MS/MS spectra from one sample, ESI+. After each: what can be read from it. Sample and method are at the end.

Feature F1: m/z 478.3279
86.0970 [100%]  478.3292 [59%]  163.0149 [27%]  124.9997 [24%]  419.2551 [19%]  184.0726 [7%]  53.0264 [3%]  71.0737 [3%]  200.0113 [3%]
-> Composition C24H49NO6P+; not identified further. Likely class: Glycerophospholipids. RT = 16.5 min.
Peak formulas, by exact mass: 86.0970 = C5H12N+ | 124.9997 = C2H6O4P+ | 163.0149 = C5H8O4P+ | 419.2551 = C21H40O6P+ loss of C3H9N | 478.3292 = precursor

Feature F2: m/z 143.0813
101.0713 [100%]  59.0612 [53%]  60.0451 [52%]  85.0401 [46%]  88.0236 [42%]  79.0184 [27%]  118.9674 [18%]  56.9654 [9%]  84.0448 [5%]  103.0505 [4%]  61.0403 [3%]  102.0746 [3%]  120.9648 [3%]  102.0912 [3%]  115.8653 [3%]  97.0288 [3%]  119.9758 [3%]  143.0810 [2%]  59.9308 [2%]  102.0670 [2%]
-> C6H11N2O2+; most likely C6H10N2O2 as [M+H]+. No structure assigned. RT = 15.6 min.
Peak formulas, by exact mass: 59.0612 = C2H7N2+ loss of C4H4O2 | 60.0451 = C2H6NO+ loss of C4H5NO | 79.0184 = C5H3O+ loss of CH8N2O | 84.0448 = C4H6NO+ loss of C2H5NO | 85.0401 = C3H5N2O+ loss of C3H6O | 101.0713 = C4H9N2O+ loss of C2H2O | 103.0505 = C3H7N2O2+ loss of C3H4 | 143.0810 = precursor
Candidates for C6H10N2O2 [M+H]+, with the chance of each: CC(=O)N=C(C)NC(C)=O (in silico), p=0.10 | none of these, p=0.90

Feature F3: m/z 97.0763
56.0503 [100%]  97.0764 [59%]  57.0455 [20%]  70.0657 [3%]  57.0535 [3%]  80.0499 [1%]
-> Composition C5H9N2+; not identified further. Likely class: Azoles. RT = 15.1 min.
Peak formulas, by exact mass: 56.0503 = C3H6N+ loss of C2H3N | 57.0455 = C2H5N2+ loss of C3H4 | 97.0764 = precursor

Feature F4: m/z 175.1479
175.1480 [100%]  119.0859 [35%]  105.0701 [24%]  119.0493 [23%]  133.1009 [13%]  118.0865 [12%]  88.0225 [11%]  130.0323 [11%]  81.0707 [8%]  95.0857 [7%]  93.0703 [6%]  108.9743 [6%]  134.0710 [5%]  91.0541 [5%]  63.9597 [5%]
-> Composition C13H19+; not identified further. RT = 15.2 min.
Peak formulas, by exact mass: 81.0707 = C6H9+ loss of C7H10 | 91.0541 = C7H7+ loss of C6H12 | 93.0703 = C7H9+ loss of C6H10 | 95.0857 = C7H11+ loss of C6H8 | 105.0701 = C8H9+ loss of C5H10 | 119.0859 = C9H11+ loss of C4H8 | 133.1009 = C10H13+ loss of C3H6 | 175.1480 = precursor

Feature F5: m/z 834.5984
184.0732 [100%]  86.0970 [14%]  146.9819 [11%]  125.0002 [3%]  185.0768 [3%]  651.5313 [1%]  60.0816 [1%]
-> Lipid PC 40:6 (C48H84NO8P, [M+H]+); chains and positions are not fixed. RT = 15.5 min.
Peak formulas, by exact mass: 86.0970 = C5H12N+ | 184.0732 = C5H15NO4P+

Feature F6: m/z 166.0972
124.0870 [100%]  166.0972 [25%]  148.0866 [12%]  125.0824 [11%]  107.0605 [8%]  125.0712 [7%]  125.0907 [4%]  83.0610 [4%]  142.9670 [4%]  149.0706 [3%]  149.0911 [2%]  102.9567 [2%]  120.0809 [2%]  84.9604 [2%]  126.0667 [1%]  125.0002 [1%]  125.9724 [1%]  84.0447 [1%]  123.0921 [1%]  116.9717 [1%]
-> C8H12N3O+; most likely C8H11N3O as [M+H]+. No structure assigned. RT = 15.4 min.
Peak formulas, by exact mass: 83.0610 = C4H7N2+ loss of C4H5NO | 107.0605 = C6H7N2+ loss of C2H5NO | 124.0870 = C6H10N3+ loss of C2H2O | 125.0712 = C6H9N2O+ loss of C2H3N | 148.0866 = C8H10N3+ loss of H2O | 166.0972 = precursor
Candidates for C8H11N3O [M+H]+, with the chance of each: N-(2,5-dimethylpyrimidin-4-yl)acetamide, CC(=O)Nc1nc(C)ncc1C (in silico), p=0.09 | CC(=O)Nc1cnc(C)nc1C (in silico), p=0.04 | CC(=O)Nc1nc(C)cnc1C (in silico), p=0.04 | none of these, p=0.83

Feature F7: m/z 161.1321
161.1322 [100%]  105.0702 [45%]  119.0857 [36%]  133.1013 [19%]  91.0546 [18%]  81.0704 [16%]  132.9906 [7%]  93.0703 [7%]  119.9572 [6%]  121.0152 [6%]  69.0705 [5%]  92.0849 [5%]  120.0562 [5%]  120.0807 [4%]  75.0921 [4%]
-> Composition C12H17+; not identified further. RT = 15.1 min.
Peak formulas, by exact mass: 69.0705 = C5H9+ loss of C7H8 | 81.0704 = C6H9+ loss of C6H8 | 91.0546 = C7H7+ loss of C5H10 | 93.0703 = C7H9+ loss of C5H8 | 105.0702 = C8H9+ loss of C4H8 | 119.0857 = C9H11+ loss of C3H6 | 133.1013 = C10H13+ loss of C2H4 | 161.1322 = precursor

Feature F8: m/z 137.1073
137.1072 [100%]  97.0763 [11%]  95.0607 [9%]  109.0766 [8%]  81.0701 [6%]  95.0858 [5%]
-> C8H13N2+; most likely C8H12N2 as [M+H]+. No structure assigned. RT = 16.0 min.
Peak formulas, by exact mass: 81.0701 = C6H9+ loss of C2H4N2 | 95.0607 = C5H7N2+ loss of C3H6 | 95.0858 = C7H11+ loss of CH2N2 | 97.0763 = C5H9N2+ loss of C3H4 | 109.0766 = C6H9N2+ loss of C2H4 | 137.1072 = precursor
Candidates for C8H12N2 [M+H]+, with the chance of each: 3,5-dimethyl-1-prop-2-enylpyrazole, C=CCn1nc(C)cc1C, p=0.07 | 2-Methyl-3-propylpyrazine, CCCc1nccnc1C, p=0.05 | 1-[(Z)-prop-1-enyl]-2,3-dihydropyridin-6-imine, CC=CN1CCC=CC1=N, p=0.05 | 2-Methyl-5-propylpyrazine, CCCc1cnc(C)cn1, p=0.03 | none of these, p=0.80

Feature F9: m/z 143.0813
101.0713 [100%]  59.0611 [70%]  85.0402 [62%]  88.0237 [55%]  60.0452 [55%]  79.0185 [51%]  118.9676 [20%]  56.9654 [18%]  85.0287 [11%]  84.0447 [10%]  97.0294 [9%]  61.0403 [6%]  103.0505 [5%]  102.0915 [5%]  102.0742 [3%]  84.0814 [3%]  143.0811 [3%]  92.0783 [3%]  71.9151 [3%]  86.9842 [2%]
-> C6H11N2O2+; most likely C6H10N2O2 as [M+H]+. No structure assigned. RT = 15.2 min.
Peak formulas, by exact mass: 59.0611 = C2H7N2+ loss of C4H4O2 | 60.0452 = C2H6NO+ loss of C4H5NO | 79.0185 = C5H3O+ loss of CH8N2O | 84.0447 = C4H6NO+ loss of C2H5NO | 85.0287 = C4H5O2+ loss of C2H6N2 | 85.0402 = C3H5N2O+ loss of C3H6O | 97.0294 = C5H5O2+ loss of CH6N2 | 101.0713 = C4H9N2O+ loss of C2H2O | 103.0505 = C3H7N2O2+ loss of C3H4 | 143.0811 = precursor
Candidates for C6H10N2O2 [M+H]+, with the chance of each: CC(=O)N=C(C)NC(C)=O (in silico), p=0.10 | none of these, p=0.90

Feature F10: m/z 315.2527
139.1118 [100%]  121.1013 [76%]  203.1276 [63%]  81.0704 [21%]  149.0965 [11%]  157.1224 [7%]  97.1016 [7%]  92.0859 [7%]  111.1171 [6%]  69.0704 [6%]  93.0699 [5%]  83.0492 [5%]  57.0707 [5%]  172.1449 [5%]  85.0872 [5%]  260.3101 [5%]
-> Level 3: C18H34O4 | [M+H]+ | Dibutyl sebacate or isomer | CCCCOC(=O)CCCCCCCCC(=O)OCCCC. Belongs to Lipids and lipid-like molecules > Fatty Acyls. RT = 16.1 min.
Peak formulas, by exact mass: 57.0707 = C4H9+ | 69.0704 = C5H9+ | 81.0704 = C6H9+ | 83.0492 = C5H7O+ | 93.0699 = C7H9+ | 97.1016 = C7H13+ | 111.1171 = C8H15+ | 121.1013 = C9H13+ | 139.1118 = C9H15O+ | 149.0965 = C10H13O+ | 157.1224 = C9H17O2+ | 203.1276 = C10H19O4+

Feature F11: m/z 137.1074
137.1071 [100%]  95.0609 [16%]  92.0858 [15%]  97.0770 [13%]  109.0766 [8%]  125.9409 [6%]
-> C8H13N2+; most likely C8H12N2 as [M+H]+. No structure assigned. RT = 16.4 min.
Peak formulas, by exact mass: 95.0609 = C5H7N2+ loss of C3H6 | 97.0770 = C5H9N2+ loss of C3H4 | 109.0766 = C6H9N2+ loss of C2H4 | 137.1071 = precursor
Candidates for C8H12N2 [M+H]+, with the chance of each: 2-Methyl-3-propylpyrazine, CCCc1nccnc1C, p=0.24 | 3,5-dimethyl-1-prop-2-enylpyrazole, C=CCn1nc(C)cc1C, p=0.04 | 1-cyclopropyl-2,4-dimethylimidazole, Cc1cn(C2CC2)c(C)n1, p=0.03 | none of these, p=0.69

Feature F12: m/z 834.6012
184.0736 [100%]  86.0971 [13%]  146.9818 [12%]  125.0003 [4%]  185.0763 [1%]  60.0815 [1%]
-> Lipid PC 40:6 (C48H84NO8P, [M+H]+); chains and positions are not fixed. RT = 16.6 min.
Peak formulas, by exact mass: 86.0971 = C5H12N+ | 184.0736 = C5H15NO4P+

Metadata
Sample origin: Equus caballus
Method: dd-MS2 acquisition
Material: blood plasma
Title: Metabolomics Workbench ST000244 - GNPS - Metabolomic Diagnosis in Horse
